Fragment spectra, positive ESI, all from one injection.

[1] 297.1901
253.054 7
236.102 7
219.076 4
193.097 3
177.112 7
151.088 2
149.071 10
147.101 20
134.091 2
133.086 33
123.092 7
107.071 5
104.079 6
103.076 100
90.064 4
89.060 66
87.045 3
Ion C13H29O7+, likely [M+H]+ of C13H28O7; structure open. Class: Organooxygen compounds. Estimated probability 0.99. tR 188 s.
Peak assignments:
89.060 C4H9O2+
103.076 C5H11O2+ (loss of C8H18O5)
107.071 C4H11O3+ (loss of C9H18O4)
147.101 C7H15O3+ (loss of C6H14O4)
177.112 C8H17O4+ (loss of C5H12O3)
Candidates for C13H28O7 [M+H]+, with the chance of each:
hexaethylene glycol monomethyl ether, COCCOCCOCCOCCOCCOCCO 0.56
none of these 0.44

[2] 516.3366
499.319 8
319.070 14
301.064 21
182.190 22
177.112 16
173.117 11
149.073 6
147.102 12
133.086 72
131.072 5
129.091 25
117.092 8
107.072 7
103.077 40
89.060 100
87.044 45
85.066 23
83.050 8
Composition C23H50NO11+; not identified further. Class: Organooxygen compounds. Estimated probability 1.00. tR 188 s.
Peak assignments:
83.050 C5H7O+
85.066 C5H9O+
87.044 C4H7O2+
89.060 C4H9O2+
103.077 C5H11O2+
107.072 C4H11O3+
117.092 C6H13O2+
129.091 C7H13O2+
131.072 C6H11O3+
147.102 C7H15O3+
173.117 C9H17O3+
177.112 C8H17O4+
182.190 C12H24N+

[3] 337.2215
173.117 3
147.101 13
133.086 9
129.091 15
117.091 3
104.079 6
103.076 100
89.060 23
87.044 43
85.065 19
Ion C16H33O7+, likely [M+H]+ of C16H32O7; structure open. Class: Organooxygen compounds. Estimated probability 0.96. tR 189 s.
Peak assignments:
85.065 C5H9O+
87.044 C4H7O2+
89.060 C4H9O2+
103.076 C5H11O2+
129.091 C7H13O2+
147.101 C7H15O3+ (loss of C9H18O4)
Candidates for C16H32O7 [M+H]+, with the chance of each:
C=CCOCCOCCOCCOCCOCCOCCOC 0.45
none of these 0.55

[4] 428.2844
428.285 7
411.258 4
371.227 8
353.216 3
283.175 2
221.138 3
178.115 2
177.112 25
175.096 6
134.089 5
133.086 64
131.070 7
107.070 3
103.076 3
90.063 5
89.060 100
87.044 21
Ion C19H42NO9+, likely [M+NH4]+ of C19H38O9; structure open. Estimated probability 0.93. tR 189 s.
Peak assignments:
87.044 C4H7O2+
89.060 C4H9O2+
131.070 C6H11O3+
175.096 C8H15O4+
177.112 C8H17O4+
371.227 C16H35O9+ (loss of C3H7N)
411.258 C19H39O9+ (loss of NH3)
428.285 precursor

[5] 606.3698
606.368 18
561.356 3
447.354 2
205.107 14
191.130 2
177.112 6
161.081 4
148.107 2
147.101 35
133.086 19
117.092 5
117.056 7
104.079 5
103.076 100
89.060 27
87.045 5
Ion C26H56NO14+, likely [M+NH4]+ of C26H52O14; structure open. Class: Carboxylic acids and derivatives. Estimated probability 0.99. tR 192 s.
Peak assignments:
87.045 C4H7O2+
89.060 C4H9O2+
103.076 C5H11O2+
117.056 C5H9O3+
117.092 C6H13O2+
147.101 C7H15O3+
177.112 C8H17O4+
205.107 C9H17O5+
606.368 precursor
Candidates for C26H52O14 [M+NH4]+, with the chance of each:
COCCOCCOCCOCCOCCOCCOCCOCCOCCOCCOCCOCCC(=O)O 0.30
COCCOCCOCCOCCOCCOCCOCCOCCOCCOCCOCCOCC(=O)OC 0.22
none of these 0.48

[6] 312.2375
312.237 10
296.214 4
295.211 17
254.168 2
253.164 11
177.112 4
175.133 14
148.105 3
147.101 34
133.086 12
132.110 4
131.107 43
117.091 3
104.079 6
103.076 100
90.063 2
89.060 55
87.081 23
Ion C14H34NO6+, likely [M+NH4]+ of C14H30O6; structure open. Class: Organooxygen compounds. Estimated probability 0.99. tR 193 s.
Peak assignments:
87.081 C5H11O+
89.060 C4H9O2+
103.076 C5H11O2+
131.107 C7H15O2+ (loss of C7H19NO4)
147.101 C7H15O3+ (loss of C7H19NO3)
253.164 C11H25O6+ (loss of C3H9N)
295.211 C14H31O6+ (loss of NH3)
312.237 precursor
Candidates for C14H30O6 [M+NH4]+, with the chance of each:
CCCOCCOCCOCCOCCOCCOC 0.26
COCCOCCOCCOCCOCCOC(C)C 0.06
none of these 0.68

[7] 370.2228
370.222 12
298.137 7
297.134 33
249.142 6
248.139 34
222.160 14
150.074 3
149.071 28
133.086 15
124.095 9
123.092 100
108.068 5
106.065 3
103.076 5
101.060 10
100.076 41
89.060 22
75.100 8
Ion C20H28N5O2+, likely [M+H]+ of C20H27N5O2; structure open. Estimated probability 0.90. tR 194 s.
Peak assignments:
100.076 C5H10NO+
101.060 C5H9O2+
103.076 C5H11O2+
123.092 C7H11N2+
149.071 C8H9N2O+
222.160 C12H20N3O+ (loss of C8H8N2O)
248.139 C13H18N3O2+ (loss of C7H10N2)
297.134 C16H17N4O2+ (loss of C4H11N)
370.222 precursor

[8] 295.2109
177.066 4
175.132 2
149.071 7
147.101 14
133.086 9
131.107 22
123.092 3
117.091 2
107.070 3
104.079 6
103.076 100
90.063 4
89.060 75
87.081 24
Ion C14H31O6+, likely [M+H]+ of C14H30O6; structure open. Class: Organooxygen compounds. Estimated probability 1.00. tR 194 s.
Peak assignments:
87.081 C5H11O+
89.060 C4H9O2+
103.076 C5H11O2+ (loss of C9H20O4)
131.107 C7H15O2+ (loss of C7H16O4)
147.101 C7H15O3+ (loss of C7H16O3)
Candidates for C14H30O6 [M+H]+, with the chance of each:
CCCOCCOCCOCCOCCOCCOC 0.21
COCCOCCOCCOCCOCCOC(C)C 0.06
none of these 0.73

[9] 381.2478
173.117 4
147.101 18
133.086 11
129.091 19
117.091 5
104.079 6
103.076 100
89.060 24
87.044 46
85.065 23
Ion C18H37O8+, likely [M+H]+ of C18H36O8; structure open. Class: Organooxygen compounds. Estimated probability 0.97. tR 195 s.
Peak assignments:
85.065 C5H9O+
87.044 C4H7O2+
89.060 C4H9O2+
103.076 C5H11O2+
117.091 C6H13O2+
129.091 C7H13O2+
147.101 C7H15O3+
173.117 C9H17O3+
Candidates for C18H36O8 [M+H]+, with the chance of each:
C=CCOCCOCCOCCOCCOCCOCCOCCOC 0.43
C=C(C)OCCOCCOCCOCCOCCOCCOCCOC (in silico) 0.03
none of these 0.54

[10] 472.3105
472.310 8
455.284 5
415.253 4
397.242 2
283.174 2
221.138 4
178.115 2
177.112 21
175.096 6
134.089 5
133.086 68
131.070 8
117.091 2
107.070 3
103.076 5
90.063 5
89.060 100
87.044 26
Ion C21H46NO10+, likely [M+NH4]+ of C21H42O10; structure open. Class: Organooxygen compounds. Estimated probability 0.92. tR 196 s.
Peak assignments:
87.044 C4H7O2+
89.060 C4H9O2+
103.076 C5H11O2+
131.070 C6H11O3+
175.096 C8H15O4+
177.112 C8H17O4+
221.138 C10H21O5+
415.253 C18H39O10+ (loss of C3H7N)
455.284 C21H43O10+ (loss of NH3)
472.310 precursor
Candidates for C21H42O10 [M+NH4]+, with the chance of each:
C=C(C)OCCOCCOCCOCCOCCOCCOCCOCCOCCO (in silico) 0.08
CC1(C)OCCOCCOCCOCCOCCOCCOCCOCCOCCO1 (in silico) 0.04
none of these 0.88

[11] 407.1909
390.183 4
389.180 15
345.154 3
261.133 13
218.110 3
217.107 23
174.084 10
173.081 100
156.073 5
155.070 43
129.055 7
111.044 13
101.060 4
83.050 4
Ion C18H31O10+, likely [M+H]+ of C18H30O10; structure open. Class: Carboxylic acids and derivatives. Estimated probability 0.99. tR 196 s.
Peak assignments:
83.050 C5H7O+
101.060 C5H9O2+
111.044 C6H7O2+
129.055 C6H9O3+
173.081 C8H13O4+
217.107 C10H17O5+ (loss of C8H14O5)
261.133 C12H21O6+ (loss of C6H10O4)
389.180 C18H29O9+ (loss of H2O)

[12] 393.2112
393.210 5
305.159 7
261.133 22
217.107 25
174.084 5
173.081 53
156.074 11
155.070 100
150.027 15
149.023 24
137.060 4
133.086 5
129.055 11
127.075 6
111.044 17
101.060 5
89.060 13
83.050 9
Ion C18H33O9+, likely [M+H]+ of C18H32O9; structure open. Estimated probability 0.90. tR 199 s.
Peak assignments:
83.050 C5H7O+
89.060 C4H9O2+
101.060 C5H9O2+
111.044 C6H7O2+
127.075 C7H11O2+
129.055 C6H9O3+
137.060 C8H9O2+
149.023 C8H5O3+
173.081 C8H13O4+
217.107 C10H17O5+ (loss of C8H16O4)
261.133 C12H21O6+ (loss of C6H12O3)
305.159 C14H25O7+ (loss of C4H8O2)
393.210 precursor

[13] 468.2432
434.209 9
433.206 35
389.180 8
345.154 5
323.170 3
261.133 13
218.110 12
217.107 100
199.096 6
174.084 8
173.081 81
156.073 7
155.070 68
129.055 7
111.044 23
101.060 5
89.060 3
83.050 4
Ion C20H38NO11+, likely [M+NH4]+ of C20H34O11; structure open. Class: Carboxylic acids and derivatives. Estimated probability 0.97. tR 199 s.
Peak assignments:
83.050 C5H7O+
101.060 C5H9O2+
111.044 C6H7O2+
129.055 C6H9O3+
173.081 C8H13O4+
199.096 C10H15O4+
217.107 C10H17O5+
261.133 C12H21O6+
389.180 C18H29O9+ (loss of C2H9NO2)
433.206 C20H33O10+ (loss of H2O + NH3)
Candidates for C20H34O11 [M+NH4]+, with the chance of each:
O=C(O)CCCCC(=O)OCCOCCOCCOCCOC(=O)CCCCC(=O)O 0.07
O=C(CCCCC(=O)OCCOCCOC(=O)CCCCC(=O)OCCO)OCCO (in silico) 0.05
none of these 0.88

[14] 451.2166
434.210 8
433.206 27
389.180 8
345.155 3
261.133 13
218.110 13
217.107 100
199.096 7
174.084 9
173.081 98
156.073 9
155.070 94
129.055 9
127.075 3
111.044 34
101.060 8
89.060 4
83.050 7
Ion C20H35O11+, likely [M+H]+ of C20H34O11; structure open. Class: Carboxylic acids and derivatives. Estimated probability 1.00. tR 200 s.
Peak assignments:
83.050 C5H7O+
89.060 C4H9O2+
101.060 C5H9O2+
111.044 C6H7O2+
129.055 C6H9O3+
173.081 C8H13O4+
199.096 C10H15O4+
217.107 C10H17O5+
261.133 C12H21O6+ (loss of C8H14O5)
389.180 C18H29O9+ (loss of C2H6O2)
433.206 C20H33O10+ (loss of H2O)
Candidates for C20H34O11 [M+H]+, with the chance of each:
O=C(O)CCCCC(=O)OCCOCCOC(=O)CCCCC(=O)OCCOCCO (in silico) 0.08
O=C(CCCCC(=O)OCCOCCOC(=O)CCCCC(=O)OCCO)OCCO (in silico) 0.06
none of these 0.86

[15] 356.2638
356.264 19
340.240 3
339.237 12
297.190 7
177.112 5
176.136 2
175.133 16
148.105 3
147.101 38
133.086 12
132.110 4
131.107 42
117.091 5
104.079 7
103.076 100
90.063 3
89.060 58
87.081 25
Ion C16H38NO7+, likely [M+NH4]+ of C16H34O7; structure open. Class: Organooxygen compounds. Estimated probability 1.00. tR 201 s.
Peak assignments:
87.081 C5H11O+
89.060 C4H9O2+
103.076 C5H11O2+
117.091 C6H13O2+
131.107 C7H15O2+
147.101 C7H15O3+
175.133 C9H19O3+ (loss of C7H19NO4)
177.112 C8H17O4+ (loss of C8H21NO3)
297.190 C13H29O7+ (loss of C3H9N)
339.237 C16H35O7+ (loss of NH3)
356.264 precursor
Candidates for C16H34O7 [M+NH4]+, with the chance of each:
CCCOCCOCCOCCOCCOCCOCCOC 0.26
COCCOCCOCCOCCOCCOCCOC(C)C 0.12
none of these 0.62

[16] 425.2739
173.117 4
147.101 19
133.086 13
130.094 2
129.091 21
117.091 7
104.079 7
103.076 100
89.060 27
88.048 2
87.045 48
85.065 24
Ion C20H41O9+, likely [M+H]+ of C20H40O9; structure open. Class: Organooxygen compounds. Estimated probability 0.93. tR 201 s.
Peak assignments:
85.065 C5H9O+
87.045 C4H7O2+
89.060 C4H9O2+
103.076 C5H11O2+
117.091 C6H13O2+
129.091 C7H13O2+
147.101 C7H15O3+
173.117 C9H17O3+
Candidates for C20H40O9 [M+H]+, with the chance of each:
C=CCOCCOCCOCCOCCOCCOCCOCCOCCOC 0.47
C=C(C)OCCOCCOCCOCCOCCOCCOCCOCCOC (in silico) 0.03
none of these 0.50

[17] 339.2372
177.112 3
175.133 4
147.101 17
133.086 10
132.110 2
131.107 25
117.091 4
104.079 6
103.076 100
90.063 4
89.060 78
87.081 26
Ion C16H35O7+, likely [M+H]+ of C16H34O7; structure open. Class: Organooxygen compounds. Estimated probability 1.00. tR 201 s.
Peak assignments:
87.081 C5H11O+
89.060 C4H9O2+
103.076 C5H11O2+
131.107 C7H15O2+
147.101 C7H15O3+ (loss of C9H20O4)
175.133 C9H19O3+ (loss of C7H16O4)
Candidates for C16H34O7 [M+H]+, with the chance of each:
CCCOCCOCCOCCOCCOCCOCCOC 0.30
COCCOCCOCCOCCOCCOCCOC(C)C 0.11
none of these 0.59

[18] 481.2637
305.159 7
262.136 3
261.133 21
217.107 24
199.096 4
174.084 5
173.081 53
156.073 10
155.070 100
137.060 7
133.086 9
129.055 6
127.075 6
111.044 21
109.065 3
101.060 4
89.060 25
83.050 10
Ion C22H41O11+, likely [M+H]+ of C22H40O11; structure open. Estimated probability 0.92. tR 204 s.
Peak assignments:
83.050 C5H7O+
89.060 C4H9O2+
101.060 C5H9O2+
111.044 C6H7O2+
127.075 C7H11O2+
129.055 C6H9O3+
137.060 C8H9O2+
173.081 C8H13O4+
199.096 C10H15O4+
217.107 C10H17O5+
261.133 C12H21O6+
305.159 C14H25O7+ (loss of C8H16O4)
Candidates, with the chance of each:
O=C1CCCCC(=O)OCCOCCOCCOCCOCCOCCOCCOCCO1 as [M+H]+ (in silico) 0.09
O=C(CCCCC(=O)OCCOCCOCCOCCO)OCCOCCOCCOCCO as [M+H-H2O]+ 0.04
none of these 0.87

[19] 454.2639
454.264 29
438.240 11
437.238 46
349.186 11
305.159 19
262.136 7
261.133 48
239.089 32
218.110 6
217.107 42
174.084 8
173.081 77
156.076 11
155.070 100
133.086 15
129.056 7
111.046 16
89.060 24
Ion C20H40NO10+, likely [M+NH4]+ of C20H36O10; structure open. Class: Carboxylic acids and derivatives. Estimated probability 0.99. tR 205 s.
Peak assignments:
89.060 C4H9O2+
111.046 C6H7O2+
129.056 C6H9O3+
173.081 C8H13O4+
217.107 C10H17O5+
261.133 C12H21O6+ (loss of C8H19NO4)
305.159 C14H25O7+ (loss of C6H15NO3)
349.186 C16H29O8+ (loss of C4H11NO2)
437.238 C20H37O10+ (loss of NH3)
454.264 precursor
Candidates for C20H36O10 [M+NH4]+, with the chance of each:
O=C1CCCCC(=O)OCCOCCOCCOCCOCCOCCOCCO1 (in silico) 0.15
none of these 0.85

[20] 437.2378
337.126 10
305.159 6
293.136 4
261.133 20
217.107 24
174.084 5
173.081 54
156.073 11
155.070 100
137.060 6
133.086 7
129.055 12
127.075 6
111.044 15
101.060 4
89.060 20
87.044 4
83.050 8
Ion C20H37O10+, likely [M+H]+ of C20H36O10; structure open. Estimated probability 0.92. tR 205 s.
Peak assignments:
83.050 C5H7O+
89.060 C4H9O2+
101.060 C5H9O2+
111.044 C6H7O2+
127.075 C7H11O2+
129.055 C6H9O3+
137.060 C8H9O2+
173.081 C8H13O4+
217.107 C10H17O5+
261.133 C12H21O6+ (loss of C8H16O4)
305.159 C14H25O7+ (loss of C6H12O3)
Candidates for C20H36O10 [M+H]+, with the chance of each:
O=C1CCCCC(=O)OCCOCCOCCOCCOCCOCCOCCO1 (in silico) 0.14
none of these 0.86

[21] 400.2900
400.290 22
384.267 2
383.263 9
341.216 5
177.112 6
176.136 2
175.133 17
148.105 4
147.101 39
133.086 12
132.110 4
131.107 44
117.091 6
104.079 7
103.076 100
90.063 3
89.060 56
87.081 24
Ion C18H42NO8+, likely [M+NH4]+ of C18H38O8; structure open. Class: Organooxygen compounds. Estimated probability 1.00. tR 205 s.
Peak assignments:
87.081 C5H11O+
89.060 C4H9O2+
103.076 C5H11O2+
117.091 C6H13O2+
131.107 C7H15O2+
147.101 C7H15O3+
175.133 C9H19O3+
177.112 C8H17O4+
341.216 C15H33O8+ (loss of C3H9N)
383.263 C18H39O8+ (loss of NH3)
400.290 precursor
Candidates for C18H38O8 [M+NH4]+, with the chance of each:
CCCOCCOCCOCCOCCOCCOCCOCCOC 0.30
COCCOCCOCCOCCOCCOCCOCCOC(C)C 0.09
none of these 0.61

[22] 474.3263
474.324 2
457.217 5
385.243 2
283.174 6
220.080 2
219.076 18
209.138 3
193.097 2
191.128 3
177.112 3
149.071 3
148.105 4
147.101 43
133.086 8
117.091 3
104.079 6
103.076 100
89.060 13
Ion C21H48NO10+, likely [M+NH4]+ of C21H44O10; structure open. Class: Organooxygen compounds. Estimated probability 0.98. tR 207 s.
Peak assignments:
89.060 C4H9O2+
103.076 C5H11O2+
147.101 C7H15O3+
283.174 C12H27O7+ (loss of C9H21NO3)
474.324 precursor

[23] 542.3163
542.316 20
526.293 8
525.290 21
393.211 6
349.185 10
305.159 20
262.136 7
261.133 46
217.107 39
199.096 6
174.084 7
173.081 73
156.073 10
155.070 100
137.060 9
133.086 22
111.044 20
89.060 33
Ion C24H48NO12+, likely [M+NH4]+ of C24H44O12; structure open. Class: Carboxylic acids and derivatives. Estimated probability 0.93. tR 209 s.
Peak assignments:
89.060 C4H9O2+
111.044 C6H7O2+
137.060 C8H9O2+
173.081 C8H13O4+
199.096 C10H15O4+
217.107 C10H17O5+
261.133 C12H21O6+
305.159 C14H25O7+
349.185 C16H29O8+ (loss of C8H19NO4)
393.211 C18H33O9+ (loss of C6H15NO3)
525.290 C24H45O12+ (loss of NH3)
542.316 precursor

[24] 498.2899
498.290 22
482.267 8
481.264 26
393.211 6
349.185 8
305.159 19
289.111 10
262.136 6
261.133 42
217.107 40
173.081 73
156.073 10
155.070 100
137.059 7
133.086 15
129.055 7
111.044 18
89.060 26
Ion C22H44NO11+, likely [M+NH4]+ of C22H40O11; structure open. Class: Carboxylic acids and derivatives. Estimated probability 0.92. tR 210 s.
Peak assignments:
89.060 C4H9O2+
111.044 C6H7O2+
129.055 C6H9O3+
137.059 C8H9O2+
173.081 C8H13O4+
217.107 C10H17O5+
261.133 C12H21O6+
289.111 C9H21O10+
305.159 C14H25O7+ (loss of C8H19NO4)
349.185 C16H29O8+ (loss of C6H15NO3)
393.211 C18H33O9+ (loss of C4H11NO2)
481.264 C22H41O11+ (loss of NH3)
498.290 precursor

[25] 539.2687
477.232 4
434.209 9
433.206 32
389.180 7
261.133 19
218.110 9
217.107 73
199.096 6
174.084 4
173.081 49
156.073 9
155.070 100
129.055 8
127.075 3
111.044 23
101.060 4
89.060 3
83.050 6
Ion C24H43O13+, likely [M+H]+ of C24H42O13; structure open. Class: Carboxylic acids and derivatives. Estimated probability 0.99. tR 210 s.
Peak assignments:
83.050 C5H7O+
111.044 C6H7O2+
129.055 C6H9O3+
173.081 C8H13O4+
199.096 C10H15O4+
217.107 C10H17O5+
261.133 C12H21O6+
389.180 C18H29O9+ (loss of C6H14O4)
433.206 C20H33O10+ (loss of C4H10O3)
Candidates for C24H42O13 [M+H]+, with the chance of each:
O=C(CCCCC(=O)OCCOCCOC(=O)CCCCC(=O)OCCOCCO)OCCOCCO (in silico) 0.13
none of these 0.87

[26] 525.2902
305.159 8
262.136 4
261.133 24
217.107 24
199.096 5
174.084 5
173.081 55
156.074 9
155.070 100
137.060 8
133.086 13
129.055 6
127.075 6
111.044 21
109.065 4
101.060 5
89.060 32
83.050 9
Ion C24H45O12+, likely [M+H]+ of C24H44O12; structure open. Estimated probability 0.90. tR 210 s.
Peak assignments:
83.050 C5H7O+
89.060 C4H9O2+
101.060 C5H9O2+
111.044 C6H7O2+
127.075 C7H11O2+
129.055 C6H9O3+
137.060 C8H9O2+
173.081 C8H13O4+
199.096 C10H15O4+
217.107 C10H17O5+
261.133 C12H21O6+
305.159 C14H25O7+

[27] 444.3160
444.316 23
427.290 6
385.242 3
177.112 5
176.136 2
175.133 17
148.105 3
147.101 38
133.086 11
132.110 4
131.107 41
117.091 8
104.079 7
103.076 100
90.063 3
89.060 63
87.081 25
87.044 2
Ion C20H46NO9+, likely [M+NH4]+ of C20H42O9; structure open. Class: Organooxygen compounds. Estimated probability 1.00. tR 210 s.
Peak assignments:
87.081 C5H11O+
89.060 C4H9O2+
103.076 C5H11O2+
117.091 C6H13O2+
131.107 C7H15O2+
147.101 C7H15O3+
175.133 C9H19O3+
177.112 C8H17O4+
427.290 C20H43O9+ (loss of NH3)
444.316 precursor
Candidates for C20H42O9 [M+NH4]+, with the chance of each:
CCCOCCOCCOCCOCCOCCOCCOCCOCCOC 0.35
COCCOCCOCCOCCOCCOCCOCCOCCOC(C)C 0.08
none of these 0.57

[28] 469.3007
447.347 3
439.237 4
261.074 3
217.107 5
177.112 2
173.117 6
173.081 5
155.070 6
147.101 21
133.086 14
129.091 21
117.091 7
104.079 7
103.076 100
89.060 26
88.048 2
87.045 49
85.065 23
Ion C22H45O10+, likely [M+H]+ of C22H44O10; structure open. Class: Organooxygen compounds. Estimated probability 0.92. tR 211 s.
Peak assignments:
85.065 C5H9O+
87.045 C4H7O2+
89.060 C4H9O2+
103.076 C5H11O2+
117.091 C6H13O2+
129.091 C7H13O2+
147.101 C7H15O3+
173.081 C8H13O4+
173.117 C9H17O3+
217.107 C10H17O5+
Candidates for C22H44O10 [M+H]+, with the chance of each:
C=CCOCCOCCOCCOCCOCCOCCOCCOCCOCCOC 0.30
COCCOCCOCCOCCOCCOCCOCCOCCOC1CCCCO1 0.11
none of these 0.59

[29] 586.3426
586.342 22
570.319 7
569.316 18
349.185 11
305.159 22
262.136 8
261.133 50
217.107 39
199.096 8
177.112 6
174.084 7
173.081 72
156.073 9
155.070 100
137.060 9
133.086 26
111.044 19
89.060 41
Ion C26H52NO13+, likely [M+NH4]+ of C26H48O13; structure open. Estimated probability 0.92. tR 213 s.
Peak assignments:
89.060 C4H9O2+
111.044 C6H7O2+
137.060 C8H9O2+
173.081 C8H13O4+
177.112 C8H17O4+
199.096 C10H15O4+
217.107 C10H17O5+
261.133 C12H21O6+
305.159 C14H25O7+
349.185 C16H29O8+
569.316 C26H49O13+ (loss of NH3)
586.342 precursor

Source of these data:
Organism or sample type: Homo sapiens
Mass spectrometer: Q Exactive
Preparation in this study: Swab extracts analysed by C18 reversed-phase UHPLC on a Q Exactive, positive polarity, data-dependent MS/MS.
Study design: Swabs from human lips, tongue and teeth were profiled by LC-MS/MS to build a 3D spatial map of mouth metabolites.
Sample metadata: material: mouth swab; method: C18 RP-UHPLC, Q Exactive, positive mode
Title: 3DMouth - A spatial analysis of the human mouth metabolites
